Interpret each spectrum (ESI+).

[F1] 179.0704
91.0548 : 5 (C7H7+), 119.0495 : 21 (C8H7O+), 137.0598 : 100 (C8H9O2+), 147.0441 : 12 (C9H7O2+), 151.0752 : 5 (C9H11O2+)
Annotation: Ion formula C10H11O3+; adduct and structure open. Confidence 1.00. Eluted at 283 s.

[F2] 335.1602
122.0602 : 13 (C7H8NO+), 136.0757 : 12 (C8H10NO+), 164.0705 : 100 (C9H10NO2+), 182.0812 : 45 (C9H12NO3+)
Annotation: Ion formula C17H23N2O5+; adduct and structure open. Confidence 0.97. Eluted at 283 s.
Possible structures for C17H22N2O5 [M+H]+ (probability): CC(=O)c1c(C)[nH]c(C(=O)N2CC3COCCC3(C(=O)O)C2)c1C, p=0.28 | not listed, p=0.72

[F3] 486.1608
74.0970 : 6, 107.0495 : 65 (C7H7O+), 127.0389 : 7 (C6H7O3+), 155.0339 : 100 (C7H7O4+), 183.9378 : 4, 218.2535 : 18, 303.3282 : 6
Annotation: Tentative composition C21H28NO12+. Confidence 0.78. Eluted at 288 s.

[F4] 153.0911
55.0550 : 13 (C4H7+), 57.0342 : 8 (C3H5O+), 70.9586 : 4, 71.0498 : 2, 83.0497 : 10 (C5H7O+), 107.0860 : 6 (C8H11+), 111.0444 : 100 (C6H7O2+), 125.0598 : 3, 125.0963 : 5 (C8H13O+), 135.0805 : 2, 153.0910 : 11 (C9H13O2+ (precursor))
Annotation: Ion formula C9H13O2+; adduct and structure open. Confidence 1.00. Eluted at 289 s.

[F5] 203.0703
119.0496 : 8 (C8H7O+), 147.0441 : 100 (C9H7O2+), 157.0658 : 3, 171.0552 : 5, 185.1340 : 3, 203.0698 : 11 (C12H11O3+ (precursor))
Annotation: Ion formula C12H11O3+; adduct and structure open. Confidence 0.98. Eluted at 303 s.

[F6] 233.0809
63.8881 : 3, 74.9912 : 2, 81.0340 : 4 (C5H5O+), 99.0448 : 3, 107.0494 : 31 (C7H7O+), 111.0444 : 19 (C6H7O2+), 121.0287 : 100 (C7H5O2+), 135.0443 : 25 (C8H7O2+), 139.0392 : 7 (C7H7O3+), 173.0966 : 3, 177.0924 : 4 (C11H13O2+), 212.9514 : 4, 221.1609 : 6, 233.0804 : 14 (C13H13O4+ (precursor))
Annotation: Ion C13H13O4+, likely [M+H]+ of C13H12O4; structure open. Confidence 0.94. Eluted at 307 s.
Possible structures for C13H12O4 [M+H]+ (probability): furan-2-ylmethyl 2-(4-hydroxyphenyl)acetate, O=C(Cc1ccc(O)cc1)OCc1ccco1, p=0.37 | C#CCCC(=O)Oc1cccc(O)c1C(C)=O, p=0.08 | not listed, p=0.55

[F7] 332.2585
109.0888 : 2, 112.1124 : 10 (C7H14N+), 119.0851 : 3 (C9H11+), 125.1200 : 4, 138.1276 : 9 (C9H16N+), 152.1434 : 3 (C10H18N+), 166.1592 : 24 (C11H20N+), 194.1909 : 5 (C13H24N+), 207.8920 : 2, 216.1893 : 2, 285.8541 : 2, 288.2646 : 2, 314.2467 : 3, 332.2584 : 100 (C21H34NO2+ (precursor))
Annotation: Ion formula C21H34NO2+; adduct and structure open. Confidence 0.98. Eluted at 308 s.

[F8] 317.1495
122.0599 : 4, 132.0806 : 4, 134.0603 : 7 (C8H8NO+), 135.0679 : 3, 136.0758 : 21 (C8H10NO+), 148.0757 : 85 (C9H10NO+), 149.0829 : 4, 166.0863 : 67 (C9H12NO2+), 174.0914 : 8 (C11H12NO+), 176.0710 : 9 (C10H10NO2+), 194.0812 : 100 (C10H12NO3+), 229.1335 : 9 (C14H17N2O+), 257.1292 : 7 (C15H17N2O2+), 271.1435 : 10
Annotation: Ion C17H21N2O4+, likely [M+H]+ of C17H20N2O4; structure open. Confidence 0.86. Eluted at 314 s.
Possible structures for C17H20N2O4 [M+H]+ (probability): Cc1c(C=O)[nH]c(Cc2[nH]c(C=O)c(C)c2CCC(=O)O)c1C (in silico), p=0.13 | Cc1c(C=O)[nH]c(Cc2[nH]c(C=O)c(CCC(=O)O)c2C)c1C (in silico), p=0.03 | not listed, p=0.84

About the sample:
Source given for the study: environmental samples
Instrument: Q Exactive HF
Preparation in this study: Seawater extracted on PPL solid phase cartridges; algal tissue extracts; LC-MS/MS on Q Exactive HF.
Material: algal tissue extract
Setting: kelp forest site 1
Study: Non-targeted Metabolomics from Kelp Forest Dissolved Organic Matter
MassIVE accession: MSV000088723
